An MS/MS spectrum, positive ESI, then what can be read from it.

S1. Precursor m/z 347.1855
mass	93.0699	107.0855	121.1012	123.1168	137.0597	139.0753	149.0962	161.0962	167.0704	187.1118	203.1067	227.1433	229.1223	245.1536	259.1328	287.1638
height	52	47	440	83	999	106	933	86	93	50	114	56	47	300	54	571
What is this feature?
Ion formula C20H27O5+; adduct and structure open. Estimated probability 0.99. Observed at 9.5 min.
Assigned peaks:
- 93.0699 = C7H9+
- 107.0855 = C8H11+
- 121.1012 = C9H13+
- 123.1168 = C9H15+
- 137.0597 = C8H9O2+
- 139.0753 = C8H11O2+
- 149.0962 = C10H13O+
- 161.0962 = C11H13O+
- 167.0704 = C9H11O3+
- 187.1118 = C13H15O+
- 203.1067 = C13H15O2+
- 227.1433 = C16H19O+
- 229.1223 = C15H17O2+
- 245.1536 = C16H21O2+
- 259.1328 = C16H19O3+
- 287.1638 = C18H23O3+

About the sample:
Organism or sample type: Pseudo-nitzschia hasleana
Instrument: Q-Exactive
Sample: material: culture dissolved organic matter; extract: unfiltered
Project: Pseudonitzschia Metabolomes
Repository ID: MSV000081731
